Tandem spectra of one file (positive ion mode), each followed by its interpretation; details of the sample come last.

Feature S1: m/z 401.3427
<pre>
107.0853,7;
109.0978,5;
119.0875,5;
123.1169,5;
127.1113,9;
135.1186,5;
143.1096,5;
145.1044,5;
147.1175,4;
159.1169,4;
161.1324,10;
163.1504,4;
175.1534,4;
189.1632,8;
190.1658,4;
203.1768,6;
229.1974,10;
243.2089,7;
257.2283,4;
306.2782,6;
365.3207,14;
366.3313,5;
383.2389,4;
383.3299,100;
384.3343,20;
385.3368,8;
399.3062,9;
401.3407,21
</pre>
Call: Composition C27H45O2+; not identified further. Eluted at 317 s.
Assigned peaks: 401.3407 = precursor; 383.3299 = C27H43O+ (loss of H2O); 365.3207 = C27H41+ (loss of 2 H2O); 189.1632 = C14H21+; 161.1324 = C12H17+; 147.1175 = C11H15+; 127.1113 = C8H15O+; 123.1169 = C9H15+; 107.0853 = C8H11+
Ranked candidates for C27H44O2 [M+H]+: 0.25 alfacalcidol, C=C1C(=CC=C2CCCC3(C)C2CCC3C(C)CCCC(C)C)CC(O)CC1O; 0.13 3beta-hydroxy-5-cholesten-26-al, CC(C=O)CCCC(C)C1CCC2C3CC=C4CC(O)CCC4(C)C3CCC12C; 0.12 cholesta-5,7-dien-3beta,25-diol, CC(CCCC(C)(C)O)C1CCC2C3=CC=C4CC(O)CCC4(C)C3CCC21C; 0.06 25-epoxycholesterol, CC(CCC1OC1(C)C)C1CCC2C3CC=C4CC(O)CCC4(C)C3CCC12C; 0.44 not listed

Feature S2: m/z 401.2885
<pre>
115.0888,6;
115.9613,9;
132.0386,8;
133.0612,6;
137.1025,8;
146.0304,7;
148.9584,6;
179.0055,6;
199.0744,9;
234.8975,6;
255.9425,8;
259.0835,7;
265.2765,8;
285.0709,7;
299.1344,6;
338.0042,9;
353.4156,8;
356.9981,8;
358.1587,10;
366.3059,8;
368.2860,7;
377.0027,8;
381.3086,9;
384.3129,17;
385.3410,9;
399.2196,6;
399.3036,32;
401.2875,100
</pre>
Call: Unassigned. Eluted at 332 s.

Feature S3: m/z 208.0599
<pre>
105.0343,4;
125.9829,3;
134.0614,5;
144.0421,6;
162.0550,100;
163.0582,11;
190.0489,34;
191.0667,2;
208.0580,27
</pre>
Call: C10H10NO4+; most likely C10H9NO4 as [M+H]+. No structure assigned. Eluted at 88 s.
Assigned peaks: 190.0489 = C10H8NO3+ (loss of H2O); 162.0550 = C9H8NO2+ (loss of CH2O2); 134.0614 = C8H8NO+ (loss of C2H2O3)
Ranked candidates for C10H9NO4 [M+H]+: 0.08 2-(6-hydroxy-2-oxo-1,3-dihydroindol-3-yl)acetic acid, O=C(O)CC1C(=O)Nc2cc(O)ccc21; 0.07 2-(7-hydroxy-2-oxo-1,3-dihydroindol-3-yl)acetic acid, O=C(O)CC1C(=O)Nc2c(O)cccc21; 0.05 2-(5-hydroxy-2-oxo-1,3-dihydroindol-3-yl)acetic acid, O=C(O)CC1C(=O)Nc2ccc(O)cc21 (in silico); 0.80 not listed

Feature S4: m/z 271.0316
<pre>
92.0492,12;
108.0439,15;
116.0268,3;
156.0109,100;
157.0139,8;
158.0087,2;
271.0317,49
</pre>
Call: Neutral formula C9H10N4O2S2 ([M+H]+); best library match sulfamethizole, SMILES Cc1nnc(NS(=O)(=O)c2ccc(N)cc2)s1. (Benzenoids > Benzene and substituted derivatives). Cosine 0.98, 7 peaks. Eluted at 131 s.
Assigned peaks: 271.0317 = precursor; 158.0087 = C6H8NS2+; 156.0109 = C6H6NO2S+ from *S(=O)(=O)c1ccc(N)cc1; 116.0268 = C3H6N3S+; 108.0439 = C6H6NO+; 92.0492 = C6H6N+ from *c1ccc(N)cc1

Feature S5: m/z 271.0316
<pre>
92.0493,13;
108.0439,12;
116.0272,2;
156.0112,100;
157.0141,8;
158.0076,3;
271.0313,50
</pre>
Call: C9H10N4O2S2, seen as [M+H]+. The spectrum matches sulfamethizole, O=S(=O)(Nc1nnc(C)s1)c1ccc(N)cc1 (MSI level 2). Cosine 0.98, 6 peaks. Eluted at 132 s.
Assigned peaks: 271.0313 = precursor; 156.0112 = C6H6NO2S+ from *S(=O)(=O)c1ccc(N)cc1; 116.0272 = C3H6N3S+; 108.0439 = C6H6NO+; 92.0493 = C6H6N+ from *c1ccc(N)cc1

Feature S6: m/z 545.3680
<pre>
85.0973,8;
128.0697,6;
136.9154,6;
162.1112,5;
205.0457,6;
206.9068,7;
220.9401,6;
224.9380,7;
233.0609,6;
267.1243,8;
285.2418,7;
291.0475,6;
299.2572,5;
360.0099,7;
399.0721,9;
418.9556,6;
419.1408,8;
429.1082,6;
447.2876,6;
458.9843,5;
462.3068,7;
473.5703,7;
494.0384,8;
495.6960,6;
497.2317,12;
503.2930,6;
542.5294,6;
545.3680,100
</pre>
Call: No annotation. Eluted at 329 s.

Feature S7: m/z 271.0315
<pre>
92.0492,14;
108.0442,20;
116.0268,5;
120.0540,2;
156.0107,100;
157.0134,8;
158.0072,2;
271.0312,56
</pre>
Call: C9H10N4O2S2, seen as [M+H]+. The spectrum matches sulfamethizole, Cc1nnc(NS(=O)(=O)c2ccc(N)cc2)s1 (MSI level 2). Compound class: Benzenoids / Benzene and substituted derivatives. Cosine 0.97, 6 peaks. Eluted at 130 s.
Assigned peaks: 271.0312 = precursor; 156.0107 = C6H6NO2S+ from *S(=O)(=O)c1ccc(N)cc1; 116.0268 = C3H6N3S+; 108.0442 = C6H6NO+; 92.0492 = C6H6N+ from *c1ccc(N)cc1

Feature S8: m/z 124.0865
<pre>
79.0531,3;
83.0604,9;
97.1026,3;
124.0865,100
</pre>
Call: Composition C6H10N3+; not identified further. Eluted at 298 s.
Assigned peaks: 124.0865 = precursor; 83.0604 = C4H7N2+ (loss of C2H3N)

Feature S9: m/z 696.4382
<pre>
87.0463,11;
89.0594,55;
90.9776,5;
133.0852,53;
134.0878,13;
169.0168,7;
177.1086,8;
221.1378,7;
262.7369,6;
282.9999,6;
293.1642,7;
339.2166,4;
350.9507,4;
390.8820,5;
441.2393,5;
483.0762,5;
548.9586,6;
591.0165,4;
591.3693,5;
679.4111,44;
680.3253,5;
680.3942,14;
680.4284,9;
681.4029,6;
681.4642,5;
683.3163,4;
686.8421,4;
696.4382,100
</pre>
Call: C30H62O16, seen as [M+NH4]+; assigned to HO-PEG15-OH, OCCOCCOCCOCCOCCOCCOCCOCCOCCOCCOCCOCCOCCOCCOCCO. Class: Organooxygen compounds. Eluted at 177 s.
Assigned peaks: 696.4382 = precursor; 679.4111 = C30H63O16+ (loss of NH3); 339.2166 = C19H31O5+; 221.1378 = C10H21O5+ from *CCOCCOCCOCCOCCO; 133.0852 = C6H13O3+ from *CCOCCOCCO; 89.0594 = C4H9O2+ from *CCOCCO
Ranked candidates for C30H62O16 [M+NH4]+: 0.97 HO-PEG15-OH, OCCOCCOCCOCCOCCOCCOCCOCCOCCOCCOCCOCCOCCOCCOCCO; 0.03 not listed

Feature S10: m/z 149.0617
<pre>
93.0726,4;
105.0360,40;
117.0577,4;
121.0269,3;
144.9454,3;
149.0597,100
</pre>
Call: Unknown. Eluted at 299 s.

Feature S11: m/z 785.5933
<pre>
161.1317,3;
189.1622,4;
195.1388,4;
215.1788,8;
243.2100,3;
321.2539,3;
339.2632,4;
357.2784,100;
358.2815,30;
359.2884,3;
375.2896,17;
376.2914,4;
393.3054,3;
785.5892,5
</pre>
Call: Composition C48H81O8+; not identified further. Class: Steroids and steroid derivatives. Eluted at 311 s.
Assigned peaks: 785.5892 = precursor; 375.2896 = C24H39O3+; 357.2784 = C24H37O2+; 215.1788 = C16H23+; 195.1388 = C12H19O2+
Ranked candidates for C24H40O4 [2M+H]+: 0.30 ChenoDeoxyCholic acid, CC(CCC(=O)O)C1CCC2C3C(O)CC4CC(O)CCC4(C)C3CCC12C; 0.06 Hyodeoxycholic acid, CC(CCC(=O)O)C1CCC2C3CC(O)C4CC(O)CCC4(C)C3CCC12C; 0.64 not listed

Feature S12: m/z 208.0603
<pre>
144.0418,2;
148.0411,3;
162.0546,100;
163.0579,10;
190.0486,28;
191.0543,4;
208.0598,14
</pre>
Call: C10H10NO4+; most likely C10H9NO4 as [M+H]+. No structure assigned. Eluted at 89 s.
Assigned peaks: 208.0598 = precursor; 162.0546 = C9H8NO2+ (loss of CH2O2)
Ranked candidates for C10H9NO4 [M+H]+: 0.08 2-(6-hydroxy-2-oxo-1,3-dihydroindol-3-yl)acetic acid, O=C(O)CC1C(=O)Nc2cc(O)ccc21; 0.07 2-(7-hydroxy-2-oxo-1,3-dihydroindol-3-yl)acetic acid, O=C(O)CC1C(=O)Nc2c(O)cccc21; 0.05 2-(5-hydroxy-2-oxo-1,3-dihydroindol-3-yl)acetic acid, O=C(O)CC1C(=O)Nc2ccc(O)cc21 (in silico); 0.80 not listed

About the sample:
Organism: Homo sapiens
Instrument: impact
Sample metadata: time: day 24; method: C18 reverse phase, ESI positive, Maxis Impact HD; material: feces; extract: ethanol-water (9:1); clinical group: healthy
Data set: Malawi Legume Study
MassIVE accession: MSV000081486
